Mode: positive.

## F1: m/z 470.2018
81.070 <37> = C6H9+, 87.044 <28> = C4H7O2+, 89.060 <100> = C4H9O2+, 95.049 <25> = C6H7O+, 99.044 <96> = C5H7O2+, 99.080 <39> = C6H11O+, 107.086 <26> = C8H11+, 109.065 <24> = C7H9O+, 133.086 <92> = C6H13O3+, 269.118 <26>, 283.133 <24>, 297.112 <27>, 301.144 <27> = C18H21O4+ loss of C4H11NO6, 303.182 <35>, 311.128 <28> = C19H19O4+ loss of C3H13NO6, 315.123 <27>, 329.139 <34> = C19H21O5+ loss of C3H11NO5, 343.118 <24> = C19H19O6+ loss of C3H13NO4, 343.155 <27> = C20H23O5+ loss of C2H9NO5, 357.133 <42> = C20H21O6+ loss of C2H11NO4, 357.171 <33> = C21H25O5+ loss of CH7NO5, 361.128 <25> = C19H21O7+ loss of C3H11NO3, 371.148 <30> = C21H23O6+ loss of CH9NO4, 371.187 <26>, 375.144 <47> = C20H23O7+ loss of C2H9NO3, 385.166 <24>, 389.160 <41> = C21H25O7+ loss of CH7NO3, 389.198 <26>, 403.139 <42> = C21H23O8+ loss of CH9NO2, 407.169 <27>, 417.152 <31>, 417.192 <42>, 421.143 <41>, 435.156 <74>, 435.208 <39>, 453.170 <36>
Interpretation: C22H32NO10+; most likely C22H28O10 as [M+NH4]+. No structure assigned. Elutes at 385 s.

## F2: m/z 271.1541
89.060 <36> = C4H9O2+ loss of C10H14O3, 91.054 <9> = C7H7+ loss of C7H16O5, 93.070 <28> = C7H9+ loss of C7H14O5, 95.049 <12> = C6H7O+ loss of C8H16O4, 95.086 <9> = C7H11+ loss of C7H12O5, 105.070 <12> = C8H9+ loss of C6H14O5, 107.086 <10> = C8H11+ loss of C6H12O5, 109.065 <7> = C7H9O+ loss of C7H14O4, 109.101 <6> = C8H13+ loss of C6H10O5, 119.086 <10> = C9H11+ loss of C5H12O5, 121.065 <100> = C8H9O+ loss of C6H14O4, 121.101 <7> = C9H13+ loss of C5H10O5, 123.080 <9> = C8H11O+ loss of C6H12O4, 133.065 <10> = C9H9O+ loss of C5H14O4, 133.086 <11> = C6H13O3+ loss of C8H10O2, 133.101 <8> = C10H13+ loss of C4H10O5, 135.080 <8> = C9H11O+ loss of C5H12O4, 137.060 <7> = C8H9O2+ loss of C6H14O3, 139.075 <6> = C8H11O2+ loss of C6H12O3, 147.081 <11> = C10H11O+ loss of C4H12O4, 147.117 <7> = C11H15+ loss of C3H8O5, 151.076 <14> = C9H11O2+ loss of C5H12O3, 161.060 <11>, 161.096 <6> = C11H13O+ loss of C3H10O4, 165.091 <40> = C10H13O2+ loss of C4H10O3, 175.112 <10> = C12H15O+ loss of C2H8O4, 179.071 <17>, 179.107 <9> = C11H15O2+ loss of C3H8O3, 193.086 <21> = C11H13O3+ loss of C3H10O2, 193.122 <9> = C12H17O2+ loss of C2H6O3, 207.065 <8>, 207.102 <6> = C12H15O3+ loss of C2H8O2, 211.096 <10> = C11H15O4+ loss of C3H8O, 221.081 <9>, 221.117 <7> = C13H17O3+ loss of CH6O2, 239.091 <18>
Interpretation: Composition C14H23O5+; not identified further. Class: Phenol ethers. Elutes at 378 s.

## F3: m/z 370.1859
145.101 <14> = C11H13+, 159.117 <15> = C12H15+, 171.117 <15> = C13H15+ loss of C5H13NO7, 173.096 <18> = C12H13O+ loss of C6H15NO6, 187.112 <19> = C13H15O+ loss of C5H13NO6, 201.091 <15> = C13H13O2+ loss of C5H15NO5, 201.128 <14> = C14H17O+ loss of C4H11NO6, 215.107 <26>, 217.122 <15> = C14H17O2+ loss of C4H11NO5, 229.122 <31> = C15H17O2+ loss of C3H11NO5, 231.138 <17> = C15H19O2+ loss of C3H9NO5, 233.117 <19> = C14H17O3+ loss of C4H11NO4, 243.102 <19> = C15H15O3+ loss of C3H13NO4, 243.138 <23> = C16H19O2+ loss of C2H9NO5, 247.133 <24> = C15H19O3+ loss of C3H9NO4, 257.117 <33> = C16H17O3+ loss of C2H11NO4, 261.112 <22> = C15H17O4+ loss of C3H11NO3, 261.149 <19> = C16H21O3+ loss of C2H7NO4, 271.133 <21> = C17H19O3+ loss of CH9NO4, 275.128 <45> = C16H19O4+ loss of C2H9NO3, 289.144 <54> = C17H21O4+ loss of CH7NO3, 289.179 <14>, 293.139 <33> = C16H21O5+ loss of C2H7NO2, 303.123 <33> = C17H19O5+ loss of CH9NO2, 307.118 <16> = C16H19O6+ loss of C2H9NO, 307.154 <50> = C17H23O5+ loss of CH5NO2, 317.138 <43> = C18H21O5+ loss of 2 H2O + NH3, 317.175 <34>, 321.134 <45> = C17H21O6+ loss of CH7NO, 335.113 <16>, 335.149 <100> = C18H23O6+ loss of H2O + NH3, 335.186 <38>, 338.160 <14> = C17H24NO6+ loss of CH4O, 353.122 <15>, 353.159 <80> = C18H25O7+ loss of NH3, 353.197 <18>
Interpretation: C18H28NO7+; most likely C18H24O7 as [M+NH4]+. No structure assigned. Elutes at 386 s.

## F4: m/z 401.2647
83.049 <3>, 83.086 <3>, 97.065 <3>, 100.076 <2>, 100.112 <30> = C6H14N+, 111.044 <15> = C6H7O2+, 114.091 <52> = C6H12NO+, 115.075 <5> = C6H11O2+, 128.071 <10> = C6H10NO2+, 129.055 <3>, 129.091 <6> = C7H13O2+, 140.071 <5> = C7H10NO2+, 143.070 <3>, 146.118 <9> = C7H16NO2+, 147.117 <2>, 182.154 <26> = C11H20NO+, 192.138 <2>, 209.165 <3>, 210.149 <100> = C12H20NO2+ loss of C8H17NO4, 227.175 <8> = C12H23N2O2+ loss of C8H14O4, 228.160 <13> = C12H22NO3+ loss of C8H15NO3, 241.191 <4>, 242.175 <80> = C13H24NO3+ loss of C7H13NO3, 259.202 <15> = C13H27N2O3+ loss of C7H10O3, 337.212 <19> = C18H29N2O4+ loss of C2H8O2, 369.239 <35> = C19H33N2O5+ loss of CH4O, 401.264 <23> = C20H37N2O6+ precursor
Interpretation: C20H37N2O6+; most likely C20H36N2O6 as [M+H]+. No structure assigned. Class: Fatty Acyls. Elutes at 383 s.
Possible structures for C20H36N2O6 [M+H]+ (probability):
COC(=O)CCCCC(=O)NCCCCCCNC(=O)CCCCC(=O)OC, p=0.24
O=C(O)CCCCCC(=O)NCCCCCCNC(=O)CCCCCC(=O)O, p=0.03
something else, p=0.73

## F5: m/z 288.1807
89.060 <34> = C4H9O2+ loss of C10H17NO3, 93.070 <16> = C7H9+ loss of C7H17NO5, 95.049 <6> = C6H7O+ loss of C8H19NO4, 96.081 <28> = C6H10N+ loss of C8H16O5, 111.044 <10> = C6H7O2+ loss of C8H19NO3, 114.091 <100> = C6H12NO+ loss of C8H14O4, 117.055 <6> = C5H9O3+ loss of C9H17NO2, 121.065 <82> = C8H9O+ loss of C6H17NO4, 129.055 <6> = C6H9O3+ loss of C8H17NO2, 129.091 <20> = C7H13O2+ loss of C7H13NO3, 133.086 <15> = C6H13O3+ loss of C8H13NO2, 146.118 <12> = C7H16NO2+ loss of C7H10O3, 147.080 <6> = C10H11O+ loss of C4H15NO4, 151.075 <5> = C9H11O2+ loss of C5H15NO3, 161.060 <6>, 165.091 <42>, 178.122 <8> = C11H16NO+ loss of C3H10O4, 179.070 <7>, 193.086 <17> = C11H13O3+ loss of C3H13NO2, 206.118 <26> = C12H16NO2+ loss of C2H10O3, 207.066 <5>, 209.117 <8> = C12H17O3+ loss of C2H9NO2, 211.097 <8> = C11H15O4+ loss of C3H11NO, 221.081 <10>, 224.128 <40> = C12H18NO3+ loss of C2H8O2, 225.112 <7> = C12H17O4+ loss of C2H9NO, 228.160 <19> = C12H22NO3+ loss of C2H4O2, 235.133 <5> = C14H19O3+ loss of 2 H2O + NH3, 239.091 <16>, 239.128 <5> = C13H19O4+ loss of CH7NO, 253.107 <10>, 253.143 <10> = C14H21O4+ loss of H2O + NH3, 256.154 <39> = C13H22NO4+ loss of CH4O, 271.118 <10>, 271.154 <32> = C14H23O5+ loss of NH3, 288.181 <7> = C14H26NO5+ precursor
Interpretation: Composition C14H26NO5+; not identified further. Elutes at 375 s.

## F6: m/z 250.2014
79.054 <3>, 81.070 <26> = C6H9+ loss of C6H19NO4, 87.044 <4>, 97.065 <11> = C6H9O+ loss of C6H19NO3, 99.081 <44> = C6H11O+ loss of C6H17NO3, 101.060 <4>, 101.096 <11> = C6H13O+ loss of C6H15NO3, 111.044 <2>, 115.075 <48> = C6H11O2+ loss of C6H17NO2, 116.079 <2>, 117.091 <17> = C6H13O2+ loss of C6H15NO2, 143.071 <3>, 157.122 <100> = C9H17O2+ loss of C3H11NO2, 159.065 <4>, 161.082 <3>, 173.081 <6>, 175.133 <3>, 176.070 <3>, 190.086 <12>, 190.121 <4>, 204.137 <2>, 218.081 <17>, 218.119 <3>, 232.096 <3>, 232.133 <5>, 233.121 <3>, 233.175 <60> = C12H25O4+ loss of NH3
Interpretation: C12H28NO4+; most likely C12H24O4 as [M+NH4]+. No structure assigned. Elutes at 386 s.

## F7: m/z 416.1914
95.049 <31> = C6H7O+, 201.091 <37> = C13H13O2+, 215.107 <44> = C14H15O2+, 219.102 <36> = C13H15O3+ loss of C6H15NO6, 229.123 <33>, 233.117 <40> = C14H17O3+ loss of C5H13NO6, 243.102 <48>, 247.097 <34>, 257.117 <36> = C16H17O3+ loss of C3H13NO6, 261.112 <50>, 271.097 <42> = C16H15O4+ loss of C3H15NO5, 275.128 <53> = C16H19O4+ loss of C3H11NO5, 289.107 <55> = C16H17O5+ loss of C3H13NO4, 289.143 <34> = C17H21O4+ loss of C2H9NO5, 293.139 <39> = C16H21O5+ loss of C3H9NO4, 303.123 <68> = C17H19O5+ loss of C2H11NO4, 303.159 <37> = C18H23O4+ loss of CH7NO5, 307.118 <50> = C16H19O6+ loss of C3H11NO3, 307.154 <36> = C17H23O5+ loss of C2H7NO4, 317.138 <43> = C18H21O5+ loss of CH9NO4, 317.175 <31>, 321.133 <92> = C17H21O6+ loss of C2H9NO3, 321.170 <32> = C18H25O5+ loss of CH5NO4, 331.117 <45> = C18H19O6+ loss of CH11NO3, 331.154 <36>, 335.149 <66> = C18H23O6+ loss of CH7NO3, 339.144 <50> = C17H23O7+ loss of C2H7NO2, 349.128 <85> = C18H21O7+ loss of CH9NO2, 349.165 <40>, 353.160 <66> = C18H25O7+ loss of CH5NO2, 363.143 <51> = C19H23O7+ loss of 2 H2O + NH3, 363.181 <55>, 367.139 <75> = C18H23O8+ loss of CH7NO, 381.154 <100> = C19H25O8+ loss of H2O + NH3, 381.192 <52>, 399.164 <44> = C19H27O9+ loss of NH3
Interpretation: C19H30NO9+; most likely C19H26O9 as [M+NH4]+. No structure assigned. Elutes at 385 s.

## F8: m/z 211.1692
79.054 <7> = C6H7+ loss of C7H16O2, 81.070 <11> = C6H9+ loss of C7H14O2, 83.049 <3>, 87.081 <5> = C5H11O+ loss of C8H12O, 91.054 <5> = C7H7+ loss of C6H16O2, 93.070 <10> = C7H9+ loss of C6H14O2, 95.049 <11> = C6H7O+ loss of C7H16O, 95.086 <15> = C7H11+ loss of C6H12O2, 99.080 <7> = C6H11O+ loss of C7H12O, 105.070 <46> = C8H9+ loss of C5H14O2, 107.086 <100> = C8H11+ loss of C5H12O2, 109.065 <4> = C7H9O+ loss of C6H14O, 109.101 <9> = C8H13+ loss of C5H10O2, 111.080 <3>, 113.060 <9> = C6H9O2+ loss of C7H14, 119.086 <17>, 121.101 <7> = C9H13+ loss of C4H10O2, 123.080 <6> = C8H11O+ loss of C5H12O, 123.117 <9> = C9H15+ loss of C4H8O2, 125.096 <8> = C8H13O+ loss of C5H10O, 133.101 <18> = C10H13+ loss of C3H10O2, 135.117 <31> = C10H15+ loss of C3H8O2, 137.096 <6> = C9H13O+ loss of C4H10O, 141.127 <3>, 147.117 <7> = C11H15+ loss of C2H8O2, 149.060 <4>, 151.075 <5>, 151.112 <12> = C10H15O+ loss of C3H8O, 153.127 <4> = C10H17O+ loss of C3H6O, 165.127 <4> = C11H17O+ loss of C2H6O, 175.113 <3>, 175.148 <43> = C13H19+ loss of 2 H2O, 179.070 <4>, 193.122 <7>, 193.159 <27> = C13H21O+ loss of H2O, 211.169 <6> = C13H23O2+ precursor
Interpretation: C13H23O2+; most likely C13H22O2 as [M+H]+. No structure assigned. Elutes at 384 s.

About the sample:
Source given for the study: environmental samples
Acquired on: Q Exactive
Study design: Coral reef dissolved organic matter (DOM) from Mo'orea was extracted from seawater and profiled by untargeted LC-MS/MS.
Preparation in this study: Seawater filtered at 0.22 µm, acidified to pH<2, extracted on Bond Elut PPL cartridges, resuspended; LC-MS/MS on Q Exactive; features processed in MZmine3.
Method: Q Exactive LC-MS/MS, PPL extract
Material: seawater DOM (PPL extract)
Setting: coral reef, Mo'orea
Project: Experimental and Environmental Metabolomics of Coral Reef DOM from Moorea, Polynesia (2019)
